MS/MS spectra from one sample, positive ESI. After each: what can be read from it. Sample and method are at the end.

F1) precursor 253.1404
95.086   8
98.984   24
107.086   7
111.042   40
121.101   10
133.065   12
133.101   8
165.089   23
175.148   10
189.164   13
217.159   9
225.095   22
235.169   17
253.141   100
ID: Fragment formulas: 165.089 C8H14NaO2+, 111.042 C4H8NaO2+. Likely formula C12H22O4 ([M+Na]+, ion C12H22NaO4+). Estimated probability 0.93. Retention time: 1074 s.
Possible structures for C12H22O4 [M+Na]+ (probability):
12% 3-butanoyloxyoctanoic acid, CCCCCC(CC(=O)O)OC(=O)CCC
88% something else

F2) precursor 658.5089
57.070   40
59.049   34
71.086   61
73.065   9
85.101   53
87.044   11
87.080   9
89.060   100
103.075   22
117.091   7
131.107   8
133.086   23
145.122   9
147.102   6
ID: Fragments: 89.060 C4H9O2+, 85.101 C6H13+, 71.086 C5H11+, 57.070 C4H9+. Level 3: related to the [M+NH4]+ ion of Polidocanol, CCCCCCCCCCCCOCCOCCOCCOCCOCCOCCOCCOCCOCCO, with +C3H6O (+58.0419 Da). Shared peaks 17, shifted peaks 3. Formula C33H68O11, [M+NH4]+. Treat the relationship as a lead only. Retention time: 1223 s.

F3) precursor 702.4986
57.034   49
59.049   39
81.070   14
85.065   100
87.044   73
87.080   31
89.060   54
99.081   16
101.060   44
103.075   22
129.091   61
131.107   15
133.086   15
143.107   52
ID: Fragments: 87.044 C4H7O2+, 85.065 C5H9O+. Likely formula C34H68O13 ([M+NH4]+, ion C34H72NO13+). Estimated probability 0.98. Retention time: 1090 s.

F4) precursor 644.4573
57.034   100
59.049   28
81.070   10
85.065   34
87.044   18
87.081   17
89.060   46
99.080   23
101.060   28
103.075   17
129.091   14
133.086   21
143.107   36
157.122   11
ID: Likely formula C31H62O12 ([M+NH4]+, ion C31H66NO12+). Estimated probability 0.99. Retention time: 1076 s.

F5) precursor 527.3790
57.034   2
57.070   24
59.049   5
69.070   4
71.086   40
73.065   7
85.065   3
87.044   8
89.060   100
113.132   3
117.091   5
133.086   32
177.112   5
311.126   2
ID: Peaks explained: 133.086 C6H13O3+, 89.060 C4H9O2+, 87.044 C4H7O2+, 73.065 C4H9O+, 71.086 C5H11+, 57.070 C4H9+. Ion formula C26H55O10+; adduct and structure open. Estimated probability 0.99. Retention time: 1135 s.

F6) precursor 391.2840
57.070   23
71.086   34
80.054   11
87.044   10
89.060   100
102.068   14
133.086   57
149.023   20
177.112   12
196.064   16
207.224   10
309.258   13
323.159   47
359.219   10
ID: Fragment formulas: 309.258 C23H33+, 149.023 C8H5O3+, 71.086 C5H11+, 57.070 C4H9+. Ion formula C24H39O4+; adduct and structure open. Estimated probability 0.93. Retention time: 1133 s.

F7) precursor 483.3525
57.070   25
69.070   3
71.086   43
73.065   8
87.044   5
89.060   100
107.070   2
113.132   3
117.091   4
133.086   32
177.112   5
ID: Ion formula C24H51O9+; adduct and structure open. Estimated probability 1.00. Retention time: 1134 s.

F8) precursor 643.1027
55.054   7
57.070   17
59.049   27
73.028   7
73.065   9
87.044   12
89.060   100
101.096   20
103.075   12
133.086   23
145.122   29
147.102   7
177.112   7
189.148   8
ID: Formula C19H30O22S ([M+H]+), rings plus double bonds: 5. No structure assigned. Retention time: 1185 s.

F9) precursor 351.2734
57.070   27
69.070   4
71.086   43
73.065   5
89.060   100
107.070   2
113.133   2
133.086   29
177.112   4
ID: Likely formula C18H38O6 ([M+H]+, ion C18H39O6+). Estimated probability 0.98. Retention time: 1131 s.
Possible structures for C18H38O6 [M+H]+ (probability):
50% 3,6,9,12,15-Pentaoxatricosan-1-ol, CCCCCCCCOCCOCCOCCOCCOCCO
4% CCCCCC(CC)OCCOCCOCCOCCOCCO
46% something else

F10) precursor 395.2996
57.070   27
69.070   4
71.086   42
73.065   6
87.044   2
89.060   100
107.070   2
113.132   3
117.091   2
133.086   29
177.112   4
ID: Assigned ions: 89.060 C4H9O2+, 71.086 C5H11+. Likely formula C20H42O7 ([M+H]+, ion C20H43O7+). Class: Organooxygen compounds. Estimated probability 0.99. Retention time: 1132 s.
Possible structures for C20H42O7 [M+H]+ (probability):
46% CCCCCCCCOCCOCCOCCOCCOCCOCCO
54% something else

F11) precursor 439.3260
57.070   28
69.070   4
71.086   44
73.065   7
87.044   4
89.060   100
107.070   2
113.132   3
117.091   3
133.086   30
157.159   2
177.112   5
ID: Likely formula C22H46O8 ([M+H]+, ion C22H47O8+). Estimated probability 0.97. Retention time: 1133 s.
Possible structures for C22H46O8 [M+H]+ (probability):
41% CCCCCCCCOCCOCCOCCOCCOCCOCCOCCO
59% something else

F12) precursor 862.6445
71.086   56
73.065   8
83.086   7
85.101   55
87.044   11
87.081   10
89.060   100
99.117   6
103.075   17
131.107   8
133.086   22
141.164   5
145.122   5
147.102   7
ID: Likely formula C43H88O15 ([M+NH4]+, ion C43H92NO15+). Class: Organooxygen compounds. Estimated probability 0.90. Retention time: 1241 s.

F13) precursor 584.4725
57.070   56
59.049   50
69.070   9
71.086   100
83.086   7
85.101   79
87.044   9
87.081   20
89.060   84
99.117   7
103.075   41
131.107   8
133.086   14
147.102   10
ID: Likely formula C30H62O9 ([M+NH4]+, ion C30H66NO9+). Estimated probability 0.92. Retention time: 1238 s.
Possible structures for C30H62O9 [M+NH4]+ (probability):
22% CCCCCCCCCCOCC(C)OCC(C)OCC(C)OCC(C)OCCOCCOCCOCCO (in silico)
78% something else

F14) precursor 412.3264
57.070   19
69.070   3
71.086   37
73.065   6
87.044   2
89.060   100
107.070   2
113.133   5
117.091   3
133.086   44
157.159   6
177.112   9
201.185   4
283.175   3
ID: Likely formula C20H42O7 ([M+NH4]+, ion C20H46NO7+). Class: Organooxygen compounds. Estimated probability 0.99. Retention time: 1132 s.
Possible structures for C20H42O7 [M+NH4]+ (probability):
47% CCCCCCCCOCCOCCOCCOCCOCCOCCO
4% CCCCC(CC)COCCOCCOCCOCCOCCOCCO
49% something else

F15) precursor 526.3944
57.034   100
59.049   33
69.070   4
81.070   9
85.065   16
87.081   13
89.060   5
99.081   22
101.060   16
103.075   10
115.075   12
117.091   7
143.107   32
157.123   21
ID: Likely formula C26H52O9 ([M+NH4]+, ion C26H56NO9+). Estimated probability 0.99. Retention time: 1108 s.

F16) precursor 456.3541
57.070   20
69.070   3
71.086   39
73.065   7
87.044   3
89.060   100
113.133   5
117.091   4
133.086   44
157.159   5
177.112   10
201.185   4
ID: Fragments: 133.086 C6H13O3+, 89.060 C4H9O2+, 71.086 C5H11+. Likely formula C22H46O8 ([M+NH4]+, ion C22H50NO8+). Class: Organooxygen compounds. Estimated probability 0.99. Retention time: 1132 s.
Possible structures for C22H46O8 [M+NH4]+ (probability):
47% CCCCCCCCOCCOCCOCCOCCOCCOCCOCCO
9% CCCCC(CC)COCCOCCOCCOCCOCCOCCOCCO
44% something else

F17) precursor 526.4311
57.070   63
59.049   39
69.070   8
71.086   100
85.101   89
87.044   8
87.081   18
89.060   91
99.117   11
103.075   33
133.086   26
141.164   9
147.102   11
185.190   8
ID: Likely formula C27H56O8 ([M+NH4]+, ion C27H60NO8+). Class: Organooxygen compounds. Estimated probability 0.90. Retention time: 1235 s.
Possible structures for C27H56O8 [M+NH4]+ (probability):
18% CCCCCCCCCCOCC(C)OCC(C)OCC(C)OCCOCCOCCOCCO (in silico)
82% something else

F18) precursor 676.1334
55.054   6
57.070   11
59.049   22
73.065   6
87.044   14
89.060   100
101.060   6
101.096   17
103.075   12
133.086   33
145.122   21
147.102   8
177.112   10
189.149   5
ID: Formula only (level 4): C19H34NO23P, [M+H]+. Retention time: 1163 s.

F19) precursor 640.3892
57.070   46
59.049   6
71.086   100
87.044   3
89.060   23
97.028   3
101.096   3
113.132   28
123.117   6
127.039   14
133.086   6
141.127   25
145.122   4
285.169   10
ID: Fragments: 113.132 C8H17+, 71.086 C5H11+, 57.070 C4H9+. Likely formula C30H54O13 ([M+NH4]+, ion C30H58NO13+). Class: Saccharolipids. Estimated probability 0.93. Retention time: 1185 s.

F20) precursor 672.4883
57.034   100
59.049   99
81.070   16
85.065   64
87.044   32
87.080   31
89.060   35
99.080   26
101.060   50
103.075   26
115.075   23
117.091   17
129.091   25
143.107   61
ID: Likely formula C33H66O12 ([M+NH4]+, ion C33H70NO12+). Estimated probability 0.97. Retention time: 1119 s.

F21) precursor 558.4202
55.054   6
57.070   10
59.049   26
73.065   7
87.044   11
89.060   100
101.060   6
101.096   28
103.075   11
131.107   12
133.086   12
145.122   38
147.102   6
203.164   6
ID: Likely formula C27H56O10 ([M+NH4]+, ion C27H60NO10+). Class: Organooxygen compounds. Estimated probability 0.90. Retention time: 1100 s.
Possible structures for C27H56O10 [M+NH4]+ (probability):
10% CCCCCOCCOCCOCCOCCOCCOCCOCCOCCOCCOCCCC
3% CCCCOCCCOCCOCCOCCOCCOCCOCCOCCOCCOCCCC (in silico)
87% something else

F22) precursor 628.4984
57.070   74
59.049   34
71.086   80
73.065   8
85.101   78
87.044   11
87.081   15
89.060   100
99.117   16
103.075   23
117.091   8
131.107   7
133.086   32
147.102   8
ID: Fragment formulas: 89.060 C4H9O2+, 85.101 C6H13+, 71.086 C5H11+. Likely formula C32H66O10 ([M+NH4]+, ion C32H70NO10+). Estimated probability 0.95. Retention time: 1256 s.
Possible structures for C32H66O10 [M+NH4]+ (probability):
17% CCCCCCCCCCOCC(C)OCC(C)OCC(C)OCC(C)OCCOCCOCCOCCOCCO (in silico)
83% something else

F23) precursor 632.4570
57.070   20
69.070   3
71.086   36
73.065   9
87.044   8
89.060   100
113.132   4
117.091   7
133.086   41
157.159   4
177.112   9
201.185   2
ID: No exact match. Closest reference: Polidocanol, CCCCCCCCCCCCOCCOCCOCCOCCOCCOCCOCCOCCOCCO ([M+NH4]+ 600.4681), shifted by +31.9898 (+O2). (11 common, 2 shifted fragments) Likely C30H62O12, observed as [M+NH4]+. Likely change: two more oxygens. The formula is firmer than the structure. Retention time: 1133 s.

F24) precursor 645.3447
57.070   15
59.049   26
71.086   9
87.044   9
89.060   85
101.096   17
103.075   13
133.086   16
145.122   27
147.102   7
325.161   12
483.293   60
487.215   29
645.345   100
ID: Main product ions: 487.215 C21H36NaO11+, 483.293 C24H44NaO8+, 145.122 C8H17O2+, 101.096 C6H13O+, 89.060 C4H9O2+, 59.049 C3H7O+. Likely formula C30H54O13 ([M+Na]+, ion C30H54NaO13+). Estimated probability 0.99. Retention time: 1184 s.

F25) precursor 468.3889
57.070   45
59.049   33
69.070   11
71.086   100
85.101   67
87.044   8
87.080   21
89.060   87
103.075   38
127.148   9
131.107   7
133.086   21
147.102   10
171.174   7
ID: Likely formula C24H50O7 ([M+NH4]+, ion C24H54NO7+). Estimated probability 0.92. Retention time: 1213 s.
Possible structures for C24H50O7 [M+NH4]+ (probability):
17% CCCCCCCCCCOCC(C)OCC(C)OCCOCCOCCOCCO (in silico)
83% something else

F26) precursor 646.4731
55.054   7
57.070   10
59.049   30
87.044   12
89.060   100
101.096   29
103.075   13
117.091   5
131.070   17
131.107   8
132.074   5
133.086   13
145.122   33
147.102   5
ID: Likely formula C31H64O12 ([M+NH4]+, ion C31H68NO12+). Class: Organooxygen compounds. Estimated probability 0.97. Retention time: 1096 s.

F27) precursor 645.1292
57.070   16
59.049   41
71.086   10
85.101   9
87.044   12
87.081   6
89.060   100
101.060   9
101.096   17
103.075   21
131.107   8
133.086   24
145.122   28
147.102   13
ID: Peaks explained: 145.122 C8H17O2+, 133.086 C6H13O3+, 89.060 C4H9O2+, 59.049 C3H7O+. C26H29O19+ fits the precursor and fragments; [M+H]+ of C26H28O19. Structure not assigned. Retention time: 1227 s.

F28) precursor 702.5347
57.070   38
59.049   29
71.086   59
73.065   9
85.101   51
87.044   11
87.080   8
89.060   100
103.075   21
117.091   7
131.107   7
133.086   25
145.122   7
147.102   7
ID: Likely formula C35H72O12 ([M+NH4]+, ion C35H76NO12+). Estimated probability 0.92. Retention time: 1221 s.
Possible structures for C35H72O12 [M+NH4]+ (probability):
30% CCCCCCCCCCCCCOCCOCCOCCOCCOCCOCCOCCOCCOCCOCCOCCO
8% CC(C)CCCCCCCCCCOCCOCCOCCOCCOCCOCCOCCOCCOCCOCCOCCO
62% something else

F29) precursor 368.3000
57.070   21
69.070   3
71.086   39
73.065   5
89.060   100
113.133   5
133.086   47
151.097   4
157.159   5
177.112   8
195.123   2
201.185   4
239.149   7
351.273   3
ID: Peaks explained: 133.086 C6H13O3+, 89.060 C4H9O2+, 71.086 C5H11+. Likely formula C18H38O6 ([M+NH4]+, ion C18H42NO6+). Class: Organooxygen compounds. Estimated probability 0.99. Retention time: 1131 s.
Possible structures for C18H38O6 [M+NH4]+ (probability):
29% 3,6,9,12,15-Pentaoxatricosan-1-ol, CCCCCCCCOCCOCCOCCOCCOCCO
11% CCC(C)CCCCOCCOCCOCCOCCOCCO
60% something else

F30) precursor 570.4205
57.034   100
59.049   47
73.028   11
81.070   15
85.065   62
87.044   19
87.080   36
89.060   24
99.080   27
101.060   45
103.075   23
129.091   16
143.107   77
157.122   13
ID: Peaks explained: 143.107 C8H15O2+, 85.065 C5H9O+, 59.049 C3H7O+, 57.034 C3H5O+. Likely formula C28H56O10 ([M+NH4]+, ion C28H60NO10+). Estimated probability 0.96. Retention time: 1100 s.

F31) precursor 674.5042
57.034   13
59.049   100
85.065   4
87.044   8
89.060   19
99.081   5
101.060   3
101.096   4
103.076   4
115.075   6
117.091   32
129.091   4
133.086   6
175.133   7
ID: Peaks explained: 117.091 C6H13O2+, 59.049 C3H7O+. Best structure, with high confidence: PPG (11), CC(O)COC(C)COC(C)COC(C)COC(C)COC(C)COC(C)COC(C)COC(C)COC(C)COC(C)CO (C33H68O12, [M+NH4]+). Estimated probability 0.90. Retention time: 1130 s.
Possible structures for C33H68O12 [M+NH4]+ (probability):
90% PPG (11), CC(O)COC(C)COC(C)COC(C)COC(C)COC(C)COC(C)COC(C)COC(C)COC(C)COC(C)CO
10% something else

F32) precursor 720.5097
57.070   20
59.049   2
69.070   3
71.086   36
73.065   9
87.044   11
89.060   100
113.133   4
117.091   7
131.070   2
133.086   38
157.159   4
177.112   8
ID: Likely formula C34H70O14 ([M+NH4]+, ion C34H74NO14+). Estimated probability 0.93. Retention time: 1134 s.
Possible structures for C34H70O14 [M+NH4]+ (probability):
43% CCCCCCCCOCCOCCOCCOCCOCCOCCOCCOCCOCCOCCOCCOCCOCCO
57% something else

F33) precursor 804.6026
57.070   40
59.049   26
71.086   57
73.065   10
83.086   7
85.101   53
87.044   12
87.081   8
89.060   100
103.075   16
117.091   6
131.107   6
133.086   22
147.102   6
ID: Peaks explained: 133.086 C6H13O3+, 89.060 C4H9O2+, 85.101 C6H13+, 71.086 C5H11+, 59.049 C3H7O+, 57.070 C4H9+. Likely formula C40H82O14 ([M+NH4]+, ion C40H86NO14+). Class: Organooxygen compounds. Estimated probability 0.92. Retention time: 1229 s.
Possible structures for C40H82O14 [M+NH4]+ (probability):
51% CCCCCCCCCCCCCCOCCOCCOCCOCCOCCOCCOCCOCCOCCOCCOCCOCCOCCO
49% something else

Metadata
MS platform: Q Exactive HF
Study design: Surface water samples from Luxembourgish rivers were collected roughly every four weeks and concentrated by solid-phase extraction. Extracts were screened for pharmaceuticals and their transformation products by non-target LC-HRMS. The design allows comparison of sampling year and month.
Material: river surface water
Method: LC-HRMS Q Exactive HF, positive mode
Setting: river, Luxembourg monitoring
Extract: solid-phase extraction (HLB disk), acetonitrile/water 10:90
Project: Occurrence and Distribution of Pharmaceuticals and their Transformation Products in Luxembourgish Surface
Tags: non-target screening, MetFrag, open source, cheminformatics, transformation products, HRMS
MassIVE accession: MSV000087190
